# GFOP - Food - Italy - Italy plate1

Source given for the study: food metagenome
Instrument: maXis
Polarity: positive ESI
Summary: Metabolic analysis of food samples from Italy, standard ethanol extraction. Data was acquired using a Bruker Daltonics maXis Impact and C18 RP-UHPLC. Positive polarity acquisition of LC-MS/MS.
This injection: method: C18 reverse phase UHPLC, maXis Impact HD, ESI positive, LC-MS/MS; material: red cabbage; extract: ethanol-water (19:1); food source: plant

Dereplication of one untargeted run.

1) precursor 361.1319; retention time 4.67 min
118.062 [6.1] "C8H8N+"
122.070 [9.4] "C6H8N3+"
123.078 [4.9] "C8H11O+"
124.085 [42.8] "C6H10N3+"
130.065 [8.0]
131.073 [19.8]
132.079 [40.4] "C9H10N+"
146.062 [7.6] "C6H12NOS+"
146.096 [10.5] "C10H12N+"
148.075 [24.1] "C9H10NO+"
158.090 [7.8] "C6H12N3O2+"
159.066 [11.8] "C8H7N4+"
160.073 [34.2] "C10H10NO+"
161.075 [5.4]
174.089 [29.5] "C11H12NO+"
175.097 [5.2] "C9H11N4+"
176.105 [24.4] "C11H14NO+"
186.030 [14.2]
189.078 [26.0]
190.085 [61.8] "C11H12NO2+"
191.056 [100.0]
191.090 [7.5]
192.058 [11.8]
204.041 [15.0]
206.081 [12.2]
238.051 [18.5] "C11H12NO3S+"
253.146 [5.4]
361.129 [7.6] "C17H21N4O3S+ precursor"
Interpretation: C17H21N4O3S+; most likely C17H20N4O3S as [M+H]+. No structure assigned.
Chance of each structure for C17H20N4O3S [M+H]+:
- Cc1cc(C)nc(NS(=O)(=O)c2ccc3c(c2)C(C)(C)CC(=O)N3)n1 (in silico), p=0.15
- CC(=O)C=C(C)Nc1ccc(S(=O)(=O)Nc2nc(C)cc(C)n2)cc1, p=0.04
- something else, p=0.81

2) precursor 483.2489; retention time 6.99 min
81.072 [3.5]
91.052 [3.6]
93.070 [5.1] "C7H9+"
95.086 [4.7] "C7H11+"
107.084 [5.7]
109.104 [3.5]
119.083 [3.3]
121.102 [5.1] "C9H13+"
133.100 [6.4] "C10H13+"
135.116 [3.9]
148.996 [100.0] "C2H7NaO4P+"
149.132 [3.6]
167.006 [6.0] "C2H9NaO5P+"
223.031 [8.9] "C5H13NaO6P+"
261.221 [3.7]
335.258 [83.8] "C21H35O3+"
336.261 [11.5]
337.265 [6.0]
357.242 [6.6]
358.244 [4.9]
375.249 [6.3]
483.247 [52.5] "C23H41NaO7P+ precursor"
Interpretation: C23H41NaO7P+; most likely C23H41O7P as [M+Na]+. No structure assigned.
Chance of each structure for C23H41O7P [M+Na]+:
- CCC=CCC=CCC=CCCCCCCCC(=O)OCC(O)COP(=O)(O)OCC, p=0.43
- CCC=CCC=CCC=CCCCCCCCC(=O)OC(CO)COP(=O)(O)OCC (in silico), p=0.03
- something else, p=0.54

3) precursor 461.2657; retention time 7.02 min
81.069 [3.8]
93.069 [6.5] "C7H9+"
95.085 [10.1] "C7H11+"
98.983 [8.3] "H4O4P+"
107.084 [5.6] "C8H11+"
109.100 [9.2] "C8H13+"
119.083 [3.9]
121.099 [6.2] "C9H13+"
127.014 [15.1] "C2H8O4P+"
131.084 [3.5]
133.099 [3.3]
135.116 [4.5] "C10H15+"
145.101 [3.4]
149.132 [4.3] "C11H17+"
155.009 [8.3] "C3H8O5P+"
183.041 [4.6]
201.052 [7.5]
261.221 [4.8] "C18H29O+"
335.257 [100.0] "C21H35O3+"
336.261 [24.6]
337.264 [3.8]
Interpretation: C23H42O7P+; most likely C23H41O7P as [M+H]+. No structure assigned. Likely class: Glycerophospholipids.
Chance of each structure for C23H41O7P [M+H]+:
- CCC=CCC=CCC=CCCCCCCCC(=O)OCC(O)COP(=O)(O)OCC, p=0.44
- CCC=CCC=CCC=CCCCCCCCC(=O)OC(CO)COP(=O)(O)OCC (in silico), p=0.04
- something else, p=0.52

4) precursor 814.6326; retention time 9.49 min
184.072 [100.0]
185.076 [6.8]
280.261 [4.5] "C18H34NO+"
298.274 [6.1] "C18H36NO2+"
552.499 [44.6]
553.500 [19.6]
554.510 [3.6]
814.631 [10.3] "C46H89NO8P+ precursor"
Interpretation: Lipid: PC 38:2 (C46H88NO8P, [M+H]+). Sum composition; the individual chains are not resolved.

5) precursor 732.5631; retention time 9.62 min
184.072 [3.7]
245.225 [4.6] "C18H29+"
250.252 [3.0]
262.252 [31.1] "C18H32N+"
263.237 [9.7] "C18H31O+"
272.257 [9.6] "C16H34NO2+"
280.262 [45.8] "C18H34NO+"
281.266 [8.7]
298.273 [24.1] "C18H36NO2+"
299.275 [4.0]
314.268 [4.6] "C18H36NO3+"
316.284 [5.9] "C18H38NO3+"
516.477 [4.6]
534.488 [18.7] "C34H64NO3+"
535.492 [8.8]
552.499 [100.0] "C34H66NO4+"
553.502 [36.8]
554.503 [7.1]
570.509 [37.5] "C34H68NO5+"
571.512 [15.2]
Interpretation: C40H78NO10+; most likely C40H77NO10 as [M+H]+. No structure assigned.

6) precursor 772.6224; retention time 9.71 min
184.072 [100.0] "C5H15NO4P+"
185.076 [6.6]
491.262 [9.2]
492.267 [3.1]
519.292 [3.8]
769.486 [59.2]
770.489 [34.6]
770.610 [4.1]
772.621 [6.1] "C44H87NO7P+ precursor"
Interpretation: [M+H]+ of PC O-36:2, C44H86NO7P (rule-based lipid annotation).

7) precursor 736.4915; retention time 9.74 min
107.083 [3.5]
121.101 [3.9]
133.098 [4.0] "C10H13+"
135.115 [3.5]
159.115 [3.1]
161.131 [3.5]
184.071 [5.3] "C5H15NO4P+"
261.221 [7.0] "C18H29O+"
275.199 [7.3] "C18H27O2+"
277.177 [6.9] "C17H25O3+"
304.264 [6.2] "C20H34NO+"
335.254 [6.3] "C21H35O3+"
589.447 [7.5]
590.446 [3.7]
595.471 [100.0] "C39H63O4+"
596.474 [41.5]
597.476 [10.0]
609.451 [17.5] "C39H61O5+"
610.463 [4.2]
611.454 [3.9]
Interpretation: Composition C41H71NO8P+; not identified further. Likely class: Glycerophospholipids.

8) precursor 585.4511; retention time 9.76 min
93.068 [11.7] "C7H9+"
95.085 [10.2] "C7H11+"
107.085 [8.2] "C8H11+"
109.101 [13.8] "C8H13+"
119.084 [8.9] "C9H11+"
121.100 [14.9] "C9H13+"
123.116 [12.5] "C9H15+"
131.083 [5.9] "C10H11+"
133.100 [16.3] "C10H13+"
135.115 [22.8] "C10H15+"
137.131 [6.2] "C10H17+"
145.100 [11.0] "C11H13+"
147.116 [18.6] "C11H15+"
149.132 [15.8] "C11H17+"
159.115 [11.8] "C12H15+"
161.130 [7.7] "C12H17+"
173.130 [16.3] "C13H17+"
175.146 [7.2] "C13H19+"
177.163 [6.9] "C13H21+"
203.178 [6.5] "C15H23+"
213.163 [6.4] "C16H21+"
215.181 [9.8]
217.194 [6.0] "C16H25+"
231.174 [6.2] "C16H23O+"
233.189 [9.2] "C16H25O+"
259.204 [7.8] "C18H27O+"
261.220 [17.2] "C18H29O+"
307.226 [23.8] "C19H31O3+"
309.242 [6.6] "C19H33O3+"
335.256 [21.9] "C21H35O3+"
336.262 [7.6]
493.406 [8.9]
511.415 [6.8] "C34H55O3+"
567.441 [20.6] "C37H59O4+"
568.443 [9.0]
585.451 [100.0] "C37H61O5+ precursor"
Interpretation: Best ion formula, uncertain: C37H61O5+.

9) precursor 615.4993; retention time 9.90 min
81.070 [7.6] "C6H9+"
95.085 [14.3] "C7H11+"
107.084 [7.2] "C8H11+"
109.099 [9.8] "C8H13+"
119.083 [6.0] "C9H11+"
121.100 [8.3] "C9H13+"
123.115 [9.1] "C9H15+"
133.100 [14.8] "C10H13+"
135.115 [11.3] "C10H15+"
137.131 [8.5] "C10H17+"
145.100 [7.6] "C11H13+"
147.115 [11.0] "C11H15+"
149.131 [13.2] "C11H17+"
159.115 [9.8] "C12H15+"
161.129 [8.1] "C12H17+"
173.132 [6.6] "C13H17+"
175.148 [5.4] "C13H19+"
187.146 [7.5] "C14H19+"
243.212 [7.0]
259.205 [8.4] "C18H27O+"
261.221 [25.4] "C18H29O+"
262.223 [5.9]
263.233 [5.9] "C18H31O+"
333.239 [6.9] "C21H33O3+"
335.257 [43.3] "C21H35O3+"
336.261 [11.0]
337.272 [39.8] "C21H37O3+"
338.277 [10.6]
339.290 [7.9]
523.450 [10.9] "C36H59O2+"
541.459 [9.9] "C36H61O3+"
542.465 [5.6]
597.488 [21.5] "C39H65O4+"
598.492 [8.4]
612.469 [7.7]
615.498 [100.0] "C39H67O5+ precursor"
Interpretation: C39H67O5+; most likely C39H66O5 as [M+H]+. No structure assigned. Likely class: Glycerolipids.

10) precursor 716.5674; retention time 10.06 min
184.071 [3.7]
247.238 [3.8]
264.267 [9.6] "C18H34N+"
272.258 [12.2] "C16H34NO2+"
282.278 [24.7] "C18H36NO+"
283.282 [4.5]
300.292 [4.1]
518.493 [8.2] "C34H64NO2+"
536.504 [100.0] "C34H66NO3+"
537.508 [42.5]
538.510 [7.4]
554.515 [31.0] "C34H68NO4+"
555.519 [13.4]
Interpretation: Composition C40H78NO9+; not identified further. Likely class: Sphingolipids.

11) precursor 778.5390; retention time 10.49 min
148.993 [4.1]
149.044 [3.2]
167.053 [3.4]
184.071 [100.0] "C5H15NO4P+"
185.072 [6.1]
223.063 [13.3]
224.063 [3.2]
225.047 [3.2]
281.049 [3.2]
285.009 [8.1]
297.084 [3.3]
299.061 [15.3]
300.056 [4.6]
355.067 [33.8]
356.068 [11.0]
357.066 [7.6]
359.027 [11.8]
360.027 [5.8]
371.102 [12.2]
372.101 [4.2]
429.086 [6.8]
430.088 [3.4]
445.119 [3.9]
607.433 [8.4] "C32H64O8P+"
608.440 [5.2]
651.456 [7.0]
653.474 [7.5]
654.479 [3.0]
778.545 [7.5]
Interpretation: [M+H]+ of PC 36:6, C44H76NO8P (rule-based lipid annotation).

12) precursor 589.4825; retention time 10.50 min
81.069 [4.9] "C6H9+"
95.085 [12.9] "C7H11+"
105.068 [9.8] "C8H9+"
107.085 [6.2] "C8H11+"
109.100 [5.4] "C8H13+"
119.084 [16.3] "C9H11+"
121.098 [8.5]
131.083 [7.0] "C10H11+"
133.100 [19.3] "C10H13+"
135.115 [9.8] "C10H15+"
143.082 [5.5]
145.098 [7.6] "C11H13+"
147.115 [27.7] "C11H15+"
148.120 [6.5]
149.130 [9.7] "C11H17+"
159.115 [9.3] "C12H15+"
161.132 [20.6] "C12H17+"
171.115 [9.7] "C13H15+"
173.131 [7.6] "C13H17+"
175.146 [8.7] "C13H19+"
185.131 [9.8] "C14H17+"
187.148 [4.5] "C14H19+"
199.144 [5.3] "C15H19+"
231.210 [10.3] "C17H27+"
239.234 [5.2] "C16H31O+"
241.194 [19.1] "C18H25+"
257.245 [6.1] "C16H33O2+"
259.204 [100.0] "C18H27O+"
260.208 [24.6]
313.273 [92.6] "C19H37O3+"
314.278 [19.4]
315.231 [6.3] "C21H31O2+"
333.241 [45.8] "C21H33O3+"
334.244 [12.7]
587.550 [8.6]
589.482 [5.7] "C37H65O5+ precursor"
Interpretation: C37H65O5+; most likely C37H64O5 as [M+H]+. No structure assigned. Likely class: Glycerolipids.
